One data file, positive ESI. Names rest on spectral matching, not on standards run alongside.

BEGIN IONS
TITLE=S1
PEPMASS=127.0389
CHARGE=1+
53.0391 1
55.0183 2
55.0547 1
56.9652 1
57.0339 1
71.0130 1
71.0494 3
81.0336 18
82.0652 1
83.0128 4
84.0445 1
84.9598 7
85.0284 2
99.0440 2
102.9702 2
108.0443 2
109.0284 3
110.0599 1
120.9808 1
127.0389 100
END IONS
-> Ion formula C6H7O3+; adduct and structure open. Likely class: Pyrans. Possibly formed in the source. (p = 1.00). Retention time: 21 s.
Annotated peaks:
127.0389 C6H7O3+ precursor
109.0284 C6H5O2+ loss of H2O
99.0440 C5H7O2+ loss of CO
85.0284 C4H5O2+ loss of C2H2O
83.0128 C4H3O2+ loss of C2H4O
81.0336 C5H5O+ loss of CH2O2
71.0494 C4H7O+ loss of C2O2
71.0130 C3H3O2+ loss of C3H4O
57.0339 C3H5O+ loss of C3H2O2
55.0547 C4H7+ loss of C2O3
55.0183 C3H3O+ loss of C3H4O2
53.0391 C4H5+ loss of C2H2O3

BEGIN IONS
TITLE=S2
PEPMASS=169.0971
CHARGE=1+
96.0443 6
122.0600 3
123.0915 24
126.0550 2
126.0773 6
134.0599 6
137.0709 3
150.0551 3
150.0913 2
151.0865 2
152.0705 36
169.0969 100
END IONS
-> Ion formula C8H13N2O2+; adduct and structure open. (p = 1.00). Retention time: 16 s.
Annotated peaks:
169.0969 C8H13N2O2+ precursor
152.0705 C8H10NO2+ loss of NH3
151.0865 C8H11N2O+ loss of H2O
137.0709 C7H9N2O+ loss of CH4O
134.0599 C8H8NO+ loss of H2O + NH3
126.0550 C6H8NO2+ loss of C2H5N
123.0915 C7H11N2+ loss of CH2O2
122.0600 C7H8NO+ loss of CH5NO
96.0443 C5H6NO+ loss of C3H7NO

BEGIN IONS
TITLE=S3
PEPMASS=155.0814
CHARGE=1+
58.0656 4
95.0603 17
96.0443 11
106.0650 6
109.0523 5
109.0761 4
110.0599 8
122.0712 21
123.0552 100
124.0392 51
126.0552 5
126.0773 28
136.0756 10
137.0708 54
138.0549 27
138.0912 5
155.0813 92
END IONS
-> Ion C7H11N2O2+, likely [M+H]+ of C7H10N2O2; structure open. (p = 0.78). Retention time: 17 s.
Annotated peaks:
155.0813 C7H11N2O2+ precursor
138.0549 C7H8NO2+ loss of NH3
137.0708 C7H9N2O+ loss of H2O
126.0552 C6H8NO2+ loss of CH3N
124.0392 C6H6NO2+ loss of CH5N
123.0552 C6H7N2O+ loss of CH4O
110.0599 C6H8NO+ loss of CH3NO
109.0761 C6H9N2+ loss of CH2O2
96.0443 C5H6NO+ loss of C2H5NO
95.0603 C5H7N2+ loss of C2H4O2
58.0656 C3H8N+ loss of C4H3NO2

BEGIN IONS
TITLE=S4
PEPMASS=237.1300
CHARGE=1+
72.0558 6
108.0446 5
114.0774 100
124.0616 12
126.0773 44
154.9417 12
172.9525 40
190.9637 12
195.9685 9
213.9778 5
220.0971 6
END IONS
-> Unknown. Retention time: 17 s.

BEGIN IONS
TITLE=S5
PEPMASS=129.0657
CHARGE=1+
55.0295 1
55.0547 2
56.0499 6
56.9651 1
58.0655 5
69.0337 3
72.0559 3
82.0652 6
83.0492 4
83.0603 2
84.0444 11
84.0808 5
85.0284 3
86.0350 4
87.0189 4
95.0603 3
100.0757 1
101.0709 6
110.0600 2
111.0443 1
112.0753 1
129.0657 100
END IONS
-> Ion formula C5H9N2O2+; adduct and structure open. (p = 1.00). Retention time: 18 s.
Structure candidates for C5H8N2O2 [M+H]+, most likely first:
5,6-dihydro thymine, CC1CNC(=O)NC1=O (7%)
pyroglutamine, NC1CCC(=O)NC1=O (6%)
none of these (87%)
Annotated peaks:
129.0657 C5H9N2O2+ precursor
101.0709 C4H9N2O+ loss of CO
87.0189 C2H3N2O2+ loss of C3H6
85.0284 C4H5O2+ loss of CH4N2
84.0444 C4H6NO+ loss of CH3NO
83.0603 C4H7N2+ loss of CH2O2
69.0337 C4H5O+ loss of CH4N2O
58.0655 C3H8N+ loss of C2HNO2
56.0499 C3H6N+ loss of C2H3NO2
55.0547 C4H7+ loss of CH2N2O2
55.0295 C2H3N2+ loss of C3H6O2

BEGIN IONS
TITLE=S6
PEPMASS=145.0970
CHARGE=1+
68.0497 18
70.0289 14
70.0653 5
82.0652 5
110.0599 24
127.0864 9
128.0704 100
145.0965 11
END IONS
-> Ion formula C6H13N2O2+; adduct and structure open. (p = 1.00). Retention time: 16 s.
Annotated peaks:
145.0965 C6H13N2O2+ precursor
128.0704 C6H10NO2+ loss of NH3
127.0864 C6H11N2O+ loss of H2O
110.0599 C6H8NO+ loss of H2O + NH3
82.0652 C5H8N+ loss of CH5NO2
70.0653 C4H8N+ loss of C2H5NO2
70.0289 C3H4NO+ loss of C3H9NO
68.0497 C4H6N+ loss of C2H7NO2

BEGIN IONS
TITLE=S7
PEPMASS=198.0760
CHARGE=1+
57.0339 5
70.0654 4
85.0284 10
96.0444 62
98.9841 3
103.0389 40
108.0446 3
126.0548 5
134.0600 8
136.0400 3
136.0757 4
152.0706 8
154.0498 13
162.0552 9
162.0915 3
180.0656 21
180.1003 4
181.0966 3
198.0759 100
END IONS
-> Ion formula C9H12NO4+; adduct and structure open. (p = 1.00). Retention time: 19 s.
Structure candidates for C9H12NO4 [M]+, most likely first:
O=C(O)C(O)CC[n+]1cccc(O)c1 (in silico) (13%)
none of these (87%)
Annotated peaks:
198.0759 C9H12NO4+ precursor
180.0656 C9H10NO3+ loss of H2O
162.0552 C9H8NO2+ loss of 2 H2O
154.0498 C7H8NO3+ loss of C2H4O
152.0706 C8H10NO2+ loss of CH2O2
136.0757 C8H10NO+ loss of CH2O3
136.0400 C7H6NO2+ loss of C2H6O2
134.0600 C8H8NO+ loss of CH2O2 + H2O
126.0548 C6H8NO2+ loss of C3H4O2
108.0446 C6H6NO+ loss of C3H6O3
103.0389 C4H7O3+ loss of C5H5NO
96.0444 C5H6NO+
85.0284 C4H5O2+
70.0654 C4H8N+
57.0339 C3H5O+

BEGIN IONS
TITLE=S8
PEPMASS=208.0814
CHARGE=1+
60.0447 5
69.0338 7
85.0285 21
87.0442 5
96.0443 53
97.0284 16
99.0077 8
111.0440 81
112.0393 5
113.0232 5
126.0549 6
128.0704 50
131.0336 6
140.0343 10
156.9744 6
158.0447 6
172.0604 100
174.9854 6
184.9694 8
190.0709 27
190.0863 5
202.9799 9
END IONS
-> Ion C7H14NO6+, likely [M+H]+ of C7H13NO6; structure open. (p = 0.95). Retention time: 18 s.
Annotated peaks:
190.0709 C7H12NO5+ loss of H2O
172.0604 C7H10NO4+ loss of 2 H2O
158.0447 C6H8NO4+ loss of CH6O2
140.0343 C6H6NO3+ loss of CH8O3
131.0336 C5H7O4+ loss of C2H7NO2
128.0704 C6H10NO2+ loss of CH4O4
126.0549 C6H8NO2+ loss of CH6O4
113.0232 C5H5O3+ loss of C2H9NO3
112.0393 C5H6NO2+ loss of C2H8O4
111.0440 C6H7O2+ loss of CH7NO4
99.0077 C4H3O3+
97.0284 C5H5O2+
96.0443 C5H6NO+
87.0442 C4H7O2+
85.0285 C4H5O2+
69.0338 C4H5O+
60.0447 C2H6NO+

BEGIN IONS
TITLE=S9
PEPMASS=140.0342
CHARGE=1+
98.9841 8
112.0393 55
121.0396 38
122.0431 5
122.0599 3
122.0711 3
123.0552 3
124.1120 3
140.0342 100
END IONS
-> Ion C6H6NO3+, likely [M+H]+ of C6H5NO3; structure open. (p = 0.94). Retention time: 21 s.
Annotated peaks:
140.0342 C6H6NO3+ precursor
112.0393 C5H6NO2+ loss of CO

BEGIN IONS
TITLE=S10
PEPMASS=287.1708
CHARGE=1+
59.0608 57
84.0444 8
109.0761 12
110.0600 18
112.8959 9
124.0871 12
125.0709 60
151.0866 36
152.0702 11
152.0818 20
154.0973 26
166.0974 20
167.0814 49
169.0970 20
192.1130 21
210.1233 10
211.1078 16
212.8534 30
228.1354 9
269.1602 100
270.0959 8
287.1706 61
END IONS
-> Tentative composition C12H23N4O4+. (p = 0.70). Retention time: 17 s.
Annotated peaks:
287.1706 C12H23N4O4+ precursor
269.1602 C12H21N4O3+ loss of H2O
211.1078 C10H15N2O3+ loss of C2H8N2O
210.1233 C10H16N3O2+ loss of C2H7NO2
192.1130 C10H14N3O+ loss of C2H9NO3
169.0970 C8H13N2O2+
167.0814 C8H11N2O2+
166.0974 C8H12N3O+
154.0973 C7H12N3O+
152.0818 C7H10N3O+
152.0702 C8H10NO2+
151.0866 C8H11N2O+
125.0709 C6H9N2O+
124.0871 C6H10N3+
110.0600 C6H8NO+
109.0761 C6H9N2+
84.0444 C4H6NO+
59.0608 C2H7N2+

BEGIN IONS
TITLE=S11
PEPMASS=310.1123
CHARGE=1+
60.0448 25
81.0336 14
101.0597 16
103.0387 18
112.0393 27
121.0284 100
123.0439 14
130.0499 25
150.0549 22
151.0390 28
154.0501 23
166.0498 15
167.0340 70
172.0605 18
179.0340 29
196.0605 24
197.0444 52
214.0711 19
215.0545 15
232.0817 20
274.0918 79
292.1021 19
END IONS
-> C11H19NO9, seen as [M+H]+. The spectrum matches N-acetylneuraminate, CC(O)=NC1C(O)CC(O)(C(=O)O)OC1C(O)C(O)CO (MSI level 2). Could also be Aceneuramic acid (CC(=O)NC(C(O)CC(=O)C(=O)O)C(O)C(O)C(O)CO). Belongs to Organic oxygen compounds > Organooxygen compounds. Retention time: 19 s.
Annotated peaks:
292.1021 C11H18NO8+ loss of H2O
274.0918 C11H16NO7+ loss of 2 H2O
232.0817 C9H14NO6+ loss of C2H6O3
215.0545 C9H11O6+ loss of C2H9NO3
214.0711 C9H12NO5+ loss of C2H8O4
197.0444 C9H9O5+
196.0605 C9H10NO4+
179.0340 C9H7O4+
172.0605 C7H10NO4+
167.0340 C8H7O4+
166.0498 C8H8NO3+
154.0501 C7H8NO3+
151.0390 C8H7O3+
150.0549 C8H8NO2+
130.0499 C5H8NO3+
123.0439 C7H7O2+
121.0284 C7H5O2+
112.0393 C5H6NO2+
103.0387 C4H7O3+
81.0336 C5H5O+
60.0448 C2H6NO+

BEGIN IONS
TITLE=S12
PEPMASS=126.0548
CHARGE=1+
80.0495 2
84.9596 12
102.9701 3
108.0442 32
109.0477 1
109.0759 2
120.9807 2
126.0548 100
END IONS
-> Ion C6H8NO2+, likely [M+H]+ of C6H7NO2; structure open. Likely class: Phenols. (p = 0.94). Retention time: 16 s.
Structure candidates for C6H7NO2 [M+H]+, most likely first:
4-aminobenzene-1,3-diol, Nc1ccc(O)cc1O (15%)
4-Aminocatechol, Nc1ccc(O)c(O)c1 (12%)
3-aminobenzene-1,2-diol, Nc1cccc(O)c1O (7%)
2-aminobenzene-1,3-diol, Nc1c(O)cccc1O (5%)
aminohydroquinone, Nc1cc(O)ccc1O (4%)
none of these (57%)
Annotated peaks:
126.0548 C6H8NO2+ precursor
108.0442 C6H6NO+ loss of H2O
80.0495 C5H6N+ loss of CH2O2

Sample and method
Organism or sample type: Homo sapiens
Instrument: Q Exactive
Preparation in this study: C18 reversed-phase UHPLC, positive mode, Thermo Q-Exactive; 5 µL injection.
Time: 19:00
Method: C18 reversed-phase, positive mode, Q Exactive
Dataset: SEED - - part 1 Jan 2018
